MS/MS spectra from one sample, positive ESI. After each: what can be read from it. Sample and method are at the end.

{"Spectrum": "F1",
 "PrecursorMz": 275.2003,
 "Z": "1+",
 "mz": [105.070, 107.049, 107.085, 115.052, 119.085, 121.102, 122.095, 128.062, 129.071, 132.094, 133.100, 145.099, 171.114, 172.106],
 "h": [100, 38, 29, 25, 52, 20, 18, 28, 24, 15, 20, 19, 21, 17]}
Composition C18H27O2+; not identified further. (p = 1.00). Retention time: 941 s.
Fragment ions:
- m/z 145.099 C11H13+
- m/z 119.085 C9H11+
- m/z 107.085 C8H11+
- m/z 107.049 C7H7O+
- m/z 105.070 C8H9+

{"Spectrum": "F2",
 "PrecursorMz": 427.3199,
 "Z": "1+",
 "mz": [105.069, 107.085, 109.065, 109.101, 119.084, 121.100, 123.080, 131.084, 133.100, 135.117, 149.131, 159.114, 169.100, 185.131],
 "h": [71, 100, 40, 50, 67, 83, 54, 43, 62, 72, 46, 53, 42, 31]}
Ion C28H43O3+; neutral C28H42O3, RDBE 8; structure open. Retention time: 931 s.
Fragment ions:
- m/z 185.131 C14H17+
- m/z 169.100 C13H13+
- m/z 149.131 C11H17+
- m/z 135.117 C10H15+
- m/z 131.084 C10H11+
- m/z 123.080 C8H11O+
- m/z 119.084 C9H11+
- m/z 109.101 C8H13+
- m/z 109.065 C7H9O+
- m/z 107.085 C8H11+
- m/z 105.069 C8H9+

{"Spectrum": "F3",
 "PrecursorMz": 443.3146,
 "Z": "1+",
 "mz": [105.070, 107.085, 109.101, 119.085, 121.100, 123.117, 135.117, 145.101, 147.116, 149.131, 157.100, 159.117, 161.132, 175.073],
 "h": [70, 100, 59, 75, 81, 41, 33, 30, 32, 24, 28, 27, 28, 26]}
Level 4: C28H42O4 | [M+H]+. Retention time: 888 s.
Fragment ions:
- m/z 161.132 C12H17+
- m/z 159.117 C12H15+
- m/z 157.100 C12H13+
- m/z 149.131 C11H17+
- m/z 147.116 C11H15+
- m/z 145.101 C11H13+
- m/z 135.117 C10H15+
- m/z 123.117 C9H15+
- m/z 119.085 C9H11+
- m/z 109.101 C8H13+
- m/z 107.085 C8H11+
- m/z 105.070 C8H9+

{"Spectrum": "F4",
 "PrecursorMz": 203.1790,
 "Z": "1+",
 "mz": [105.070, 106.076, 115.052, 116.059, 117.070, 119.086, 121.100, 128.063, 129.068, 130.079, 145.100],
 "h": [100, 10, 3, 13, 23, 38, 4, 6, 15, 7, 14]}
Composition C15H23+; not identified further. (p = 0.99). Retention time: 897 s.
Fragment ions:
- m/z 145.100 C11H13+ (C4H10 lost)
- m/z 119.086 C9H11+ (C6H12 lost)
- m/z 117.070 C9H9+ (C6H14 lost)
- m/z 105.070 C8H9+ (C7H14 lost)

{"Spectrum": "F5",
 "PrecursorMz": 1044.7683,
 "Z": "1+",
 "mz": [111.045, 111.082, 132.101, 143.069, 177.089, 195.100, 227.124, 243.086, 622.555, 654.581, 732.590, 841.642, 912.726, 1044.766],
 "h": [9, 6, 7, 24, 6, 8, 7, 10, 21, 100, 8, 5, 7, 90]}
Unknown. Retention time: 899 s.

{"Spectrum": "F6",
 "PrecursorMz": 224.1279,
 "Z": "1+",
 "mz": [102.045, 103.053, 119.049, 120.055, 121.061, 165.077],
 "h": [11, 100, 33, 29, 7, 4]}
Composition C12H18NO3+; not identified further. (p = 0.96). Retention time: 918 s.
Fragment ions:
- m/z 119.049 C8H7O+
- m/z 103.053 C8H7+

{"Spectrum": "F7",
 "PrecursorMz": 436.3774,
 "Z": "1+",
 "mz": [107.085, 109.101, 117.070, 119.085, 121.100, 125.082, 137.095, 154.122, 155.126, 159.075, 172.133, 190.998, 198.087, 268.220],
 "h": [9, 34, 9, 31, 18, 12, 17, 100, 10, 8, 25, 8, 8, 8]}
Composition C27H50NO3+; not identified further. (p = 0.96). Retention time: 866 s.
Fragment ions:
- m/z 172.133 C9H18NO2+
- m/z 154.122 C9H16NO+
- m/z 137.095 C9H13O+
- m/z 119.085 C9H11+
- m/z 117.070 C9H9+
- m/z 109.101 C8H13+
- m/z 107.085 C8H11+

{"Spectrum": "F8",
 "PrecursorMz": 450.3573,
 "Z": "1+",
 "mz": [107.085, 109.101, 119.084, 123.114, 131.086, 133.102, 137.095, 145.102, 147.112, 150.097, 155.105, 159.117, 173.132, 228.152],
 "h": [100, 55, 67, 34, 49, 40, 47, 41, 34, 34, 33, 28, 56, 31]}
Composition C27H48NO4+; not identified further. (p = 1.00). Retention time: 930 s.
Fragment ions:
- m/z 173.132 C13H17+
- m/z 159.117 C12H15+
- m/z 145.102 C11H13+
- m/z 137.095 C9H13O+
- m/z 131.086 C10H11+
- m/z 119.084 C9H11+
- m/z 109.101 C8H13+
- m/z 107.085 C8H11+
Possible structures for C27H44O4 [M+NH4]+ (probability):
- Calcitetrol, C=C1C(=CC=C2CCCC3(C)C2CCC3C(C)CCC(O)C(C)(C)O)CC(O)CC1O 0.12
- something else 0.88

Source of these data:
Organism: Oldenlandia diffusa
MS platform: 6545 Q-TOF LC/MS
Preparation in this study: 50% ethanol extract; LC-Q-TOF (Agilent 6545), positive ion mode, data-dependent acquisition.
Study design: Herbal medicine extract of Oldenlandia diffusa (BHSSC) was prepared with 50% ethanol and profiled by LC-Q-TOF in positive ion mode. Five replicate data-dependent acquisition runs are provided with no comparison groups.
Sample metadata: extract: 50% ethanol; material: herbal medicine (traditional Chinese medicine) extract
Data set: TCM BHSSC 50% EtOH extract Positive ion data
MassIVE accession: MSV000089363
